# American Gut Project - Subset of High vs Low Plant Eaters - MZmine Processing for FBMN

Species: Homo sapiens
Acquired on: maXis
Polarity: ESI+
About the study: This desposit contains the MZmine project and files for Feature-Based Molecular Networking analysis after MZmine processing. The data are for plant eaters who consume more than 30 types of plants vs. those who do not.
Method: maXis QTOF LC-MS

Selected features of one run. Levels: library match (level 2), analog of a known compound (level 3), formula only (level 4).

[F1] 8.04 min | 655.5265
(308.259 10000)[C19H34NO2+] (413.301 3833)[C22H41N2O5+] (395.291 3706)[C22H39N2O4+] (145.060 3660)[C5H9N2O3+] (106.049 3601)[C3H8NO3+] (326.271 3486)[C19H36NO3+] (637.516 3203)[C37H69N2O6+ (H2O lost)] (280.265 2925)
(652.485 2590) (309.263 2250) (330.264 2059)[C18H36NO4+] (251.237 1505)[C17H31O+] (233.226 1462)[C17H29+] (414.303 1278) (638.514 926) (281.267 903)
(163.073 822) (653.488 751) (116.034 711)[C4H6NO3+] (83.086 671)[C6H11+] (137.132 671)[C10H17+] (396.291 665)
Call: Likely formula C37H70N2O7 ([M+H]+, ion C37H71N2O7+). (p = 1.00).
Ranked candidates for C37H70N2O7 [M+H]+: CC(C)CCCCCCCCCCCC(=O)OC(CCCCCCCCCCCC(C)C)CC(=O)NCC(=O)NC(CO)C(=O)O (0.45) | NAGlySer 15:0/17:0, CCCCCCCCCCCCCCC(=O)OC(CCCCCCCC)CCCCCCCC(=O)NCC(=O)NC(CO)C(=O)O (0.07) | something else (0.48)

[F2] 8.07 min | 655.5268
(308.259 10000)[C19H34NO2+] (145.061 3555)[C5H9N2O3+] (106.049 3350)[C3H8NO3+] (413.301 2827)[C22H41N2O5+] (395.290 2825)[C22H39N2O4+] (637.517 2460)[C37H69N2O6+ (H2O lost)] (326.269 2438)[C19H36NO3+] (280.264 2146)[C18H34NO+]
(309.261 1656) (251.237 1490)[C17H31O+] (330.264 1449)[C18H36NO4+] (83.085 1093)[C6H11+] (233.229 1044) (431.314 932) (163.072 923)[C5H11N2O4+] (638.517 892)
(116.034 881)[C4H6NO3+] (414.305 854) (135.117 800)[C10H15+] (121.100 687)[C9H13+] (652.480 687) (97.101 656)[C7H13+]
Call: Likely formula C37H70N2O7 ([M+H]+, ion C37H71N2O7+). Class: Carboxylic acids and derivatives. (p = 0.98).
Ranked candidates for C37H70N2O7 [M+H]+: CC(C)CCCCCCCCCCCC(=O)OC(CCCCCCCCCCCC(C)C)CC(=O)NCC(=O)NC(CO)C(=O)O (0.49) | NAGlySer 15:0/17:0, CCCCCCCCCCCCCCC(=O)OC(CCCCCCCC)CCCCCCCC(=O)NCC(=O)NC(CO)C(=O)O (0.05) | something else (0.46)

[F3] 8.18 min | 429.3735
(429.373 10000)[precursor] (165.091 7852)[C10H13O2+] (163.112 1473)[C11H15O+] (191.107 857)[C12H15O2+] (205.122 807)[C13H17O2+] (177.092 786)[C11H13O2+] (149.097 744)[C10H13O+] (219.139 669)[C14H19O2+]
(166.094 587) (233.154 557)[C15H21O2+] (137.098 432) (175.113 410)[C12H15O+] (85.100 406) (411.364 388)[C29H47O+ (H2O lost)] (289.217 373)[C19H29O2+] (303.232 323)[C20H31O2+]
(201.126 278) (247.170 269) (121.101 255) (135.081 249) (161.057 244) (275.201 242)
Call: The ion is C29H49O2+. Class: Prenol lipids. (p = 0.99)

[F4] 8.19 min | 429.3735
(429.374 10000)[precursor] (165.091 6406)[C10H13O2+] (163.112 1288)[C11H15O+] (205.123 821)[C13H17O2+] (177.091 761)[C11H13O2+] (219.139 609)[C14H19O2+] (303.234 562) (191.106 496)[C12H15O2+]
(166.095 481) (149.095 440)[C10H13O+] (233.153 386)[C15H21O2+] (411.362 356)[C29H47O+ (H2O lost)] (247.171 328)[C16H23O2+] (95.085 317)[C7H11+] (137.097 311)[C9H13O+] (289.221 276)
(401.341 270)[C27H45O2+ (C2H4 lost)] (201.127 240) (175.110 237) (135.081 230) (345.280 217) (85.101 216)
Call: The ion is C29H49O2+. Class: Prenol lipids. (p = 0.99)

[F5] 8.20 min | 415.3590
(151.076 10000)[C9H11O2+] (177.091 2224)[C11H13O2+] (191.108 2179) (415.358 1213)[precursor] (205.121 1060)[C13H17O2+] (413.378 1025) (95.085 684)[C7H11+] (131.084 659)
(123.080 654)[C8H11O+] (175.078 604) (162.067 495) (178.098 431) (135.083 426) (176.084 381) (219.134 327) (81.072 307)
(97.099 297) (161.102 297) (111.045 292) (161.060 292) (109.105 272) (187.114 253)
Call: The ion is C28H47O2+. (p = 0.99).
Ranked candidates for C28H46O2 [M+H]+: CC(C)=CCCC(C)CCCC(C)CCCC1(C)CCc2cc(O)c(C)c(C)c2O1 (0.14) | CC(C)=CCCC(C)CCCC(C)CCCC1(C)CCc2c(C)c(O)cc(C)c2O1 (0.07) | something else (0.79)

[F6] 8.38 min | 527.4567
(160.076 10000)[C10H10NO+] (527.456 2583)[precursor] (177.102 1541)[C10H13N2O+] (161.078 856) (115.053 508) (159.068 419) (132.081 403)[C9H10N+] (117.056 350)
(510.436 341) (283.262 268) (506.493 230) (142.068 191) (178.107 172) (133.055 131) (511.437 110) (524.496 109)
Call: Putatively N-lignoceroyl-5-hydroxytryptamide (C34H58N2O2, [M+H]+): CCCCCCCCCCCCCCCCCCCCCCCC(=O)NCCc1c[nH]c2ccc(O)cc12 Chain, branch and double-bond positions are not determined.

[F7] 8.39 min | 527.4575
(160.076 10000)[C10H10NO+] (527.458 2433)[precursor] (177.102 1473)[C10H13N2O+] (161.079 926) (132.081 403)[C9H10N+] (283.263 396) (510.430 376)[C34H56NO2+ (NH3 lost)] (115.053 278)
(506.496 265) (159.067 247) (264.267 217) (143.071 201) (178.105 190) (525.289 179) (511.431 175) (117.057 156)
(188.071 151) (131.071 138) (142.066 124) (116.058 118)
Call: Neutral formula C34H58N2O2 ([M+H]+); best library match N-lignoceroyl-5-hydroxytryptamide, SMILES CCCCCCCCCCCCCCCCCCCCCCCC(=O)NCCc1c[nH]c2ccc(O)cc12. Chain, branch and double-bond positions are not determined.

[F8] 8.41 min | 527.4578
(160.076 10000)[C10H10NO+] (527.461 2009)[precursor] (264.269 1283) (177.103 1107)[C10H13N2O+] (161.079 1066) (510.431 417)[C34H56NO2+ (NH3 lost)] (159.069 258) (506.492 246)
(132.081 244)[C9H10N+] (507.495 240) (282.283 230) (511.431 225) (265.273 223) (142.067 218) (283.264 199) (143.074 190)
(488.481 188) (115.055 163)[C9H7+] (130.065 163) (133.056 140) (266.285 134) (95.085 131)[C7H11+]
Call: N-lignoceroyl-5-hydroxytryptamide, C34H58N2O2, [M+H]+, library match (level 2). SMILES CCCCCCCCCCCCCCCCCCCCCCCC(=O)NCCc1c[nH]c2ccc(O)cc12 Chain, branch and double-bond positions are not determined.

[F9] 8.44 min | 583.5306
(265.253 10000)[C18H33O+] (283.264 7964)[C18H35O2+] (299.259 2695)[C18H35O3+] (247.242 2067)[C18H31+] (135.117 1600)[C10H15+] (121.101 1443)[C9H13+] (266.252 1110) (143.105 980)
(284.270 980) (529.500 936)[C36H65O2+ (3 H2O lost)] (564.536 864) (149.132 759)[C11H17+] (171.137 759)[C10H19O2+] (95.085 707)[C7H11+] (97.100 661) (139.112 649)[C9H15O+]
(227.204 635) (125.096 597)[C8H13O+] (163.147 586)[C12H19+] (263.236 565)[C18H31O+] (547.529 528) (199.170 522)[C12H23O2+]
Call: Likely formula C36H70O5 ([M+H]+, ion C36H71O5+). Class: Fatty Acyls. (p = 0.94).
Ranked candidates for C36H70O5 [M+H]+: 12-(12-hydroxyoctadecanoyloxy)octadecanoic acid, CCCCCCC(O)CCCCCCCCCCC(=O)OC(CCCCCC)CCCCCCCCCCC(=O)O (0.13) | 12-(7-hydroxyoctadecanoyloxy)octadecanoic acid, CCCCCCCCCCCC(O)CCCCCC(=O)OC(CCCCCC)CCCCCCCCCCC(=O)O (0.06) | something else (0.81)

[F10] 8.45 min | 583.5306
(283.264 10000)[C18H35O2+] (265.253 9111)[C18H33O+] (299.260 3286)[C18H35O3+] (247.243 2869)[C18H31+] (266.257 1891) (284.266 1702) (97.101 1293)[C7H13+] (83.085 1274)[C6H11+]
(95.085 1249)[C7H11+] (135.116 1175)[C10H15+] (529.497 1080)[C36H65O2+ (3 H2O lost)] (81.069 970)[C6H9+] (185.155 970) (171.139 934)[C10H19O2+] (564.535 901) (153.127 881)[C10H17O+]
(121.101 865)[C9H13+] (107.084 837) (149.133 834)[C11H17+] (213.186 829)[C13H25O2+] (125.096 763)[C8H13O+] (163.148 735)[C12H19+]
Call: Likely formula C36H70O5 ([M+H]+, ion C36H71O5+). Class: Fatty Acyls. (p = 0.96).
Ranked candidates for C36H70O5 [M+H]+: 12-(12-hydroxyoctadecanoyloxy)octadecanoic acid, CCCCCCC(O)CCCCCCCCCCC(=O)OC(CCCCCC)CCCCCCCCCCC(=O)O (0.13) | 12-(7-hydroxyoctadecanoyloxy)octadecanoic acid, CCCCCCCCCCCC(O)CCCCCC(=O)OC(CCCCCC)CCCCCCCCCCC(=O)O (0.06) | something else (0.81)

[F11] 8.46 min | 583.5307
(265.253 10000)[C18H33O+] (283.263 8965)[C18H35O2+] (266.257 2106) (247.241 1954)[C18H31+] (299.259 1714)[C18H35O3+] (135.117 1406)[C10H15+] (83.085 1156)[C6H11+] (97.101 1099)[C7H13+]
(284.268 1041) (121.102 1008) (95.086 948)[C7H11+] (149.133 902)[C11H17+] (529.497 816)[C36H65O2+ (3 H2O lost)] (163.149 779)[C12H19+] (199.169 760)[C12H23O2+] (213.186 757)[C13H25O2+]
(185.154 754)[C11H21O2+] (181.160 736) (153.128 692)[C10H17O+] (547.509 666)[C36H67O3+ (2 H2O lost)] (227.202 657) (85.101 637)[C6H13+]
Call: Likely formula C36H70O5 ([M+H]+, ion C36H71O5+). (p = 0.97).
Ranked candidates for C36H70O5 [M+H]+: 12-(12-hydroxyoctadecanoyloxy)octadecanoic acid, CCCCCCC(O)CCCCCCCCCCC(=O)OC(CCCCCC)CCCCCCCCCCC(=O)O (0.13) | 12-(7-hydroxyoctadecanoyloxy)octadecanoic acid, CCCCCCCCCCCC(O)CCCCCC(=O)OC(CCCCCC)CCCCCCCCCCC(=O)O (0.06) | something else (0.81)

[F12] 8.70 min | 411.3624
(411.363 10000)[precursor] (109.064 2257)[C7H9O+] (97.064 1998)[C6H9O+] (313.250 699) (111.117 414)[C8H15+] (97.102 345)[C7H13+] (123.080 321)[C8H11O+] (109.101 318)[C8H13+]
(83.085 302)[C6H11+] (81.067 237) (393.353 228)[C29H45+ (H2O lost)] (177.130 216) (149.135 212) (271.207 184)[C19H27O+] (83.049 179)[C5H7O+] (98.068 155)
(255.210 155)[C19H27+] (121.063 137) (135.120 134) (409.349 134) (327.269 120)[C23H35O+ (C6H12 lost)] (285.216 112)
Call: The ion is C29H47O+. Class: Steroids and steroid derivatives. (p = 1.00)

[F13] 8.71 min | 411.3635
(411.362 10000)[precursor] (97.065 3845)[C6H9O+] (109.064 3152)[C7H9O+] (123.080 1064)[C8H11O+] (313.252 778)[C22H33O+ (C7H14 lost)] (110.066 566) (83.086 548)[C6H11+] (81.070 536)[C6H9+]
(95.085 469)[C7H11+] (145.102 463)[C11H13+] (133.102 454)[C10H13+] (121.101 389)[C9H13+] (203.139 348) (135.116 339)[C10H15+] (109.099 327) (175.147 318)[C13H19+]
(97.102 310)[C7H13+] (123.115 310) (393.350 298)[C29H45+ (H2O lost)] (105.045 289) (173.135 274) (281.237 259)
Call: Likely formula C29H46O ([M+H]+, ion C29H47O+). Class: Steroids and steroid derivatives. (p = 0.95).
Ranked candidates for C29H46O [M+H]+: Stigmasta-4,22-dien-3-one, CCC(C=CC(C)C1CCC2C3CCC4=CC(=O)CCC4(C)C3CCC12C)C(C)C (0.21) | C=C(CCC(C)C1CCC2C3CCC4=CC(=O)CCC4(C)C3CCC12C)C(C)CC (0.03) | something else (0.76)

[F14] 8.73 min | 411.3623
(411.361 10000)[precursor] (109.065 3198)[C7H9O+] (97.064 2781) (313.251 734)[C22H33O+ (C7H14 lost)] (95.086 614)[C7H11+] (83.084 548) (97.102 493) (299.236 457)[C21H31O+]
(175.149 403)[C13H19+] (147.115 391) (271.206 361)[C19H27O+] (81.069 358)[C6H9+] (173.132 355)[C13H17+] (163.147 340) (176.149 334) (121.066 325)[C8H9O+]
(159.119 325) (177.124 283) (79.053 259) (123.080 259)[C8H11O+] (281.221 256) (105.069 229)[C8H9+]
Call: Likely formula C29H46O ([M+H]+, ion C29H47O+). Class: Steroids and steroid derivatives. (p = 0.94).
Ranked candidates for C29H46O [M+H]+: Stigmasta-4,22-dien-3-one, CCC(C=CC(C)C1CCC2C3CCC4=CC(=O)CCC4(C)C3CCC12C)C(C)C (0.21) | C=C(CCC(C)C1CCC2C3CCC4=CC(=O)CCC4(C)C3CCC12C)C(C)CC (0.03) | something else (0.76)

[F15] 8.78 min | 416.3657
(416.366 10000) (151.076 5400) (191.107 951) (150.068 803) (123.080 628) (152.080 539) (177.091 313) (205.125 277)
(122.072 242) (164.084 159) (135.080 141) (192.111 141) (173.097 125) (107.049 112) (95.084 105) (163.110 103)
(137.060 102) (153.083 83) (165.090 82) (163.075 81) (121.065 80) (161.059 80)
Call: Unassigned.

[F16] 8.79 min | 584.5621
(566.550 10000)[C36H72NO3+ (H2O lost)] (584.563 7607)[precursor] (298.310 5132)[C19H40NO+] (567.553 3235) (280.301 2581)[C19H38N+] (524.503 2052)[C33H66NO3+ (C3H8O lost)] (548.541 1649)[C36H70NO2+ (2 H2O lost)] (299.315 1306)
(95.085 1270)[C7H11+] (268.301 1176)[C18H38N+] (83.085 935)[C6H11+] (109.103 908) (268.264 806)[C17H34NO+] (525.507 760) (316.323 756)[C19H42NO2+] (549.545 740)
(270.278 707)[C17H36NO+] (568.553 687) (81.071 589) (97.102 583)[C7H13+] (281.303 473) (340.323 460)
Call: Likely formula C36H73NO4 ([M+H]+, ion C36H74NO4+). Class: Sphingolipids. (p = 0.98)

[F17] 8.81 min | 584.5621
(566.549 10000)[C36H72NO3+ (H2O lost)] (584.560 6392)[precursor] (298.310 4893)[C19H40NO+] (567.555 3318) (280.302 2598)[C19H38N+] (548.541 1821)[C36H70NO2+ (2 H2O lost)] (299.314 1365) (97.102 981)
(109.101 920)[C8H13+] (95.084 878)[C7H11+] (268.263 743)[C17H34NO+] (549.542 613) (281.300 611) (524.506 608)[C33H66NO3+ (C3H8O lost)] (268.299 605)[C18H38N+] (81.069 563)[C6H9+]
(252.271 553) (568.564 547) (316.324 489) (83.087 365) (530.526 354) (286.274 352)
Call: Likely formula C36H73NO4 ([M+H]+, ion C36H74NO4+). (p = 0.98)

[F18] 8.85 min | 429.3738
(429.372 10000)[precursor] (165.091 9731)[C10H13O2+] (191.108 1985) (163.112 1660)[C11H15O+] (177.091 1631)[C11H13O2+] (427.392 1133) (149.094 722) (137.097 700)
(205.121 574) (166.092 541) (109.101 469)[C8H13+] (203.107 419)[C13H15O2+] (111.119 397) (219.140 397) (275.198 393) (247.172 382)
(119.086 368) (233.152 361) (83.086 346) (129.068 346) (186.105 343) (401.334 332)
Call: The ion is C29H49O2+. Class: Prenol lipids. (p = 0.99).
Ranked candidates: Cc1c(C)c2c(c(C)c1O)C=CC(C)(CCCC(C)CCCC(C)CCCC(C)C)O2 as [M+H]+ (0.12) | Tocopherylquinone, CC1=C(C)C(=O)C(CCC(C)(O)CCCC(C)CCCC(C)CCCC(C)C)=C(C)C1=O as [M+H-H2O]+ (0.09) | Cc1c(C)c2c(c(C)c1O)CCC(C)(CCCC(C)CCCC(C)CCCC(C)(C)O)O2 as [M+H-H2O]+ (0.04) | 13-hydroxy-alpha-tocopherol, Cc1c(C)c2c(c(C)c1O)CCC(C)(CCCC(C)CCCC(C)CCCC(C)CO)O2 as [M+H-H2O]+ (0.03) | something else (0.72)

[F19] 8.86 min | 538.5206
(264.269 10000)[C18H34N+] (520.510 2876)[C34H66NO2+ (H2O lost)] (265.272 1761) (282.280 1292)[C18H36NO+] (521.514 743) (252.270 737)[C17H34N+] (502.499 411)[C34H64NO+ (2 H2O lost)] (82.065 291)
(490.499 210) (283.282 206) (522.515 196) (503.509 128) (256.266 123) (95.087 113) (247.243 109)
Call: Cer 18:1;O2/16:0, C34H67NO3, [M+H]+; ceramide by its class-specific fragments.

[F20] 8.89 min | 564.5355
(264.269 10000)[C18H34N+] (546.523 3259)[C36H68NO2+ (H2O lost)] (282.279 1636)[C18H36NO+] (265.273 1365) (547.530 1150) (252.268 921)[C17H34N+] (528.514 411)[C36H66NO+ (2 H2O lost)] (283.284 391)
(516.515 370) (82.065 332) (266.277 221) (529.517 217) (253.274 192) (564.536 182)[precursor] (81.067 179) (95.085 166)
(135.118 162) (296.294 147) (284.273 141) (262.249 130) (548.531 130) (327.340 126)
Call: Fragments are those of a ceramide. Mass fits Cer 18:1;O2/18:1, C36H69NO3, as [M+H]+.

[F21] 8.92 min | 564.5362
(264.270 10000)[C18H34N+] (546.524 3149)[C36H68NO2+ (H2O lost)] (265.271 1638) (282.280 1428)[C18H36NO+] (547.531 984) (252.269 629)[C17H34N+] (528.512 583)[C36H66NO+ (2 H2O lost)] (283.284 386)
(262.250 317) (550.521 271) (310.314 255) (548.532 232) (516.513 220) (517.528 215) (95.084 209) (109.103 199)
(82.064 191) (266.278 161) (299.301 161) (284.293 132) (311.295 123) (121.098 122)
Call: Cer 18:1;O2/18:1, C36H69NO3, [M+H]+; ceramide by its class-specific fragments.

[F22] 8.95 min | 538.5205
(264.268 10000)[C18H34N+] (520.509 2795)[C34H66NO2+ (H2O lost)] (522.524 2629) (265.274 1833) (282.279 1277)[C18H36NO+] (252.269 1172)[C17H34N+] (270.278 1119)[C17H36NO+] (523.527 879)
(256.263 510)[C16H34NO+] (521.506 447) (490.500 421)[C33H64NO+ (CH4O2 lost)] (266.283 420)[C18H36N+] (538.521 365)[precursor] (283.282 348) (504.520 310) (502.500 308)
(288.293 293) (284.291 282) (82.063 255) (253.272 249) (83.085 232) (268.299 230)
Call: Head-group and chain ions give ceramide: Cer 18:1;O2/16:0, C34H67NO3, [M+H]+. Double-bond positions are not determined.

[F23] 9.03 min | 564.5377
(264.270 10000) (546.527 4617)[C36H68NO2+ (H2O lost)] (282.281 2013) (265.270 1781) (547.528 1361) (262.258 1177) (508.511 956)[C33H66NO2+ (C3H4O lost)] (528.514 809)[C36H66NO+ (2 H2O lost)]
(252.270 670)[C17H34N+] (548.545 649) (284.295 537)[C18H38NO+] (95.086 496)[C7H11+] (516.508 421) (283.273 382) (263.250 359) (529.514 353)
(83.087 338) (123.119 307) (266.280 301) (279.229 301) (109.101 239) (549.524 228)
Call: Lipid: Cer 18:1;O2/18:1 (C36H69NO3, [M+H]+).

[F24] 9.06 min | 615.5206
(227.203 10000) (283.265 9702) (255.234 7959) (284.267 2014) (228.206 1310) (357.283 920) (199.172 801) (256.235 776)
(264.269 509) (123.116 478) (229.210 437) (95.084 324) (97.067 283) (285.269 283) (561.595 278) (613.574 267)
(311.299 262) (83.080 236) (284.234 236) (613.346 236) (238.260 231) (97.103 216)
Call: Unassigned.

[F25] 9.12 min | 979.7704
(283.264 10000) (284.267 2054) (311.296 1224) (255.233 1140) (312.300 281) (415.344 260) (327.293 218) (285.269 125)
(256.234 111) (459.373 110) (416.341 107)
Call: No annotation.
